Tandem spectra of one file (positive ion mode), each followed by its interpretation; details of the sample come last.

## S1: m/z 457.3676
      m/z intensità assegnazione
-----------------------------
  95.0836        16
 109.1032        11
 111.0806        35 C7H11O+
 119.0857        15  C9H11+
 121.1004        19  C9H13+
 133.1016        13
 135.1174        20 C10H15+
 145.1000        12 C11H13+
 149.1316        16 C11H17+
 150.1360         8
 163.1491        21
 189.1641        13 C14H21+
 193.1593         9 C13H21O+
 201.1620        10
 203.1794        22 C15H23+
 207.1758        23
 219.1743        11 C15H23O+
 233.1884        11 C16H25O+
 263.1998        18 C17H27O2+
 381.3150        21 C27H41O+ loss of C3H8O2
 409.3412        12
 410.3457        10
 421.3447        25 C30H45O+ loss of 2 H2O
 422.3510        11 C30H46O+•
 427.3596        26
 439.3569        65 C30H47O2+ loss of H2O
 440.3646        27 C30H48O2+•
 457.3664       100 precursor
Annotation: The ion is C30H49O3+. Observed at 325 s.

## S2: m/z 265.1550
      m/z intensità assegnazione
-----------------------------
 103.0542         7   C8H7+
 104.0529         6
 114.0915         6 C6H12NO+
 119.0617         8
 120.0800       100 C8H10N+
 121.0824        26
 129.1018         7 C6H13N2O+
 169.0453         9
 173.1290         9 C8H17N2O2+ loss of C6H4O
 187.1119        10 C13H15O+ loss of CH6N2O2
 207.0934         9
 211.0956         7
 213.0157         6
 215.1398         9 C10H19N2O3+ loss of C4H2
 217.8169         9
 219.1498         9 C13H19N2O+ loss of CH2O2
 221.0974        11
 221.1284         7 C12H17N2O2+ loss of C2H4O
 226.1502         8
 237.0382         7
 243.8944         6
 250.1240         5
 263.1405        10
 265.1552        41 precursor
Annotation: C14H21N2O3+; most likely C14H20N2O3 as [M+H]+. No structure assigned. Observed at 141 s.
Possible structures for C14H20N2O3 [M+H]+ (probability): Phenylalanylvaline, CC(C)C(NC(=O)C(N)Cc1ccccc1)C(=O)O, p=0.28 | not listed, p=0.72

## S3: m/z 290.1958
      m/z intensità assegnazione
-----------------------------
  81.0719         7
  83.0898         9
  85.1019         8  C6H13+
  91.0524         5
  95.0859        66  C7H11+
  97.1001         6  C7H13+
 107.0875         5
 109.0031         6
 109.0967         5
 113.0548         5
 123.1168        10  C9H15+
 131.0874         6
 135.1163        17 C10H15+
 136.1214         5
 151.1130        11
 153.1275       100 C10H17O+
 154.1274        23
 161.1313         5 C12H17+
 173.1254         6
 202.1171         5
 213.1478        81 C12H21O3+ loss of C2H7NO2
 214.1495         6
 215.1291         8
 227.2061         5
 228.2410         5
 228.9053         5
 230.0953         5
 277.1391         5
Annotation: C14H28NO5+; most likely C14H24O5 as [M+NH4]+. No structure assigned. Observed at 268 s.

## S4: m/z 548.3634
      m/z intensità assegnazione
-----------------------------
  87.0447        32 C4H7O2+
  89.0592       100 C4H9O2+
  90.0654        10
 102.0662        18
 115.0707        14
 131.0704        16 C6H11O3+
 133.0851        74
 134.0850         9
 135.1047        10
 147.1033         9
 175.0928        18
 177.1110        23
 221.1325         9 C17H17+
 243.1264         9
 244.1490         9
 265.1648        14 C12H25O6+
 294.1809         9
 309.1962        10
 460.2999         9
 464.6591         9
 493.2880        10
 514.3342        10
 531.3362        46 C24H51O12+ loss of NH3
 532.3545        16
 533.3435        16
 546.3059        10
 546.3488        23
 548.3619        85 precursor
Annotation: The ion is C24H54NO12+. Class: Organooxygen compounds. Observed at 199 s.

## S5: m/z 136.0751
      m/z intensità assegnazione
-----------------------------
  79.0541         2 C6H7+ loss of C2H3NO
  85.0648         3
  86.0970         5
  91.0538        22 C7H7+ loss of CH3NO
 107.0364         2
 112.0880         5
 116.0723         3
 119.0484        13 C8H7O+ loss of NH3
 120.0511         2
 136.0754       100 precursor
Annotation: The ion is C8H10NO+. May be an in-source fragment. Observed at 31 s.

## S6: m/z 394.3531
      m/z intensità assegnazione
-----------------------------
  85.1010         3
  89.0084         1
  89.0600        22
  99.1021         2
 107.0708         2
 109.0999         2
 119.0817         1
 124.0729         2
 125.1324         1
 133.0860        18
 151.0975         4
 167.0821         1
 177.1087         6
 178.1174         2
 183.2085         3
 195.1215        43 C8H19O5+
 219.9080         2
 242.1854         1
 261.2213         1
 271.2612         2
 332.3091         1
 351.3001         2
 375.3662         1
 377.3269       100 C21H45O5+ loss of NH3
 378.3314        20
 379.3464         3
 392.2676         2
 394.3479         5 precursor
Annotation: C21H48NO5+; most likely C21H44O5 as [M+NH4]+. No structure assigned. Class: Organooxygen compounds. Observed at 424 s.
Possible structures for C21H44O5 [M+NH4]+ (probability): 2-[2-[2-(2-tridecoxyethoxy)ethoxy]ethoxy]ethanol, CCCCCCCCCCCCCOCCOCCOCCOCCO, p=0.26 | 2-[2-[2-[2-(11-methyldodecoxy)ethoxy]ethoxy]ethoxy]ethanol, CC(C)CCCCCCCCCCOCCOCCOCCOCCO, p=0.03 | not listed, p=0.71

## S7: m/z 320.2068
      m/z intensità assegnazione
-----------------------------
  79.0565         3
  81.0702        27   C6H9+
  82.0744         5
  95.0863         1
  99.0829         1
 107.0862         3
 119.0854         1
 121.1007         2
 122.1079         2
 123.1175       100  C9H15+
 124.1205         8
 125.0907         1
 136.1242         1
 141.1285         2
 150.8456         2
 163.1489        12
 179.1380         2
 181.1591        10 C12H21O+
 183.1350        10
 184.1432         3
 190.1644         1
 241.1814         7
 243.1591        50 C13H23O4+ loss of C2H7NO2
 244.1627         8
 245.1650         2
 249.2318         2
 256.2680         1
 262.1432         1
Annotation: C15H30NO6+; most likely C15H26O6 as [M+NH4]+. No structure assigned. Observed at 306 s.

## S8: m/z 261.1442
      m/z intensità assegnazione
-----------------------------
  83.0603         5 C4H7N2+
  84.0501         8
  86.0981         5
 120.9597         9
 122.8970         6
 125.0704         4 C6H9N2O+
 132.1023        19 C6H14NO2+
 142.0497         5 C6H8NO3+
 147.1084         5
 157.1340        10 C8H17N2O+
 159.1202         5
 197.1250        39
 198.1401         5
 200.1331         8
 209.0113         5
 214.1490         5
 232.0035         6
 234.0107         5
 237.0077        14
 242.1243         8
 242.1503        32
 242.9837         5
 243.0549         5
 243.1325       100 C11H19N2O4+ loss of H2O
 243.1700         9
 243.2162         7
 244.1326        11
 244.1680         7
Annotation: C11H21N2O5+; most likely C11H20N2O5 as [M+H]+. No structure assigned. Class: Carboxylic acids and derivatives. Observed at 77 s.
Possible structures for C11H20N2O5 [M+H]+ (probability): gamma-Glutamylleucine, CC(C)CC(NC(=O)CCC(N)C(=O)O)C(=O)O, p=0.31 | not listed, p=0.69

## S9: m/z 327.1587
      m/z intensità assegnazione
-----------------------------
  87.0997         5
 103.0546         6   C8H7+
 109.0637         9  C7H9O+
 118.0936         5
 119.0857         5  C9H11+
 131.0470        10
 133.0694        19
 137.0602       100 C8H9O2+
 145.0641        13 C10H9O+
 147.0793         7 C10H11O+
 151.0771        14
 161.0595         7 C10H9O2+
 163.0757        46 C10H11O2+
 175.1294         6
 189.1286         5
 189.8521         6
 191.1065         6 C12H15O2+
 207.2086         5
 219.0857         6
 222.0514         6
 235.1080        14
 236.1143         5
 250.1344         8
 251.1830         6
 263.1146         7
 295.1315        24 C19H19O3+ loss of CH4O
 307.1983         5
 327.1558        35 precursor
Annotation: The ion is C20H23O4+. Observed at 205 s.

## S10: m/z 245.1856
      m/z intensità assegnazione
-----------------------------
  86.0967       100 C5H12N+
  87.0991        11
 107.0855         4
 124.0872         4
 132.1031         5
 133.1004         5
 142.0684         4
 155.1253         6
 163.0255         4
 166.0624         7
 170.0598        18
 171.0631        11
 173.1361         4
 173.9898         4
 177.0133         7
 208.1013         4
 227.1641         6
 229.1831         5
 245.1818        19
Annotation: C12H25N2O3+; most likely C12H24N2O3 as [M+H]+. No structure assigned. Class: Carboxylic acids and derivatives. Observed at 192 s.
Possible structures for C12H24N2O3 [M+H]+ (probability): Leucylleucine, CC(C)CC(N)C(=O)NC(CC(C)C)C(=O)O, p=0.34 | H-Leu-Ile-OH, CCC(C)C(NC(=O)C(N)CC(C)C)C(=O)O, p=0.06 | H-Ile-Leu-OH, CCC(C)C(N)C(=O)NC(CC(C)C)C(=O)O, p=0.03 | not listed, p=0.57

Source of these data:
Organism or sample type: Homo sapiens
MS platform: maXis impact HD
Method: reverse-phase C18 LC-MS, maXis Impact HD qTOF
Extract: 90% ethanol-water
Material: stool (fecal swab)
Project: American Gut Phase 1 - Metabolomics
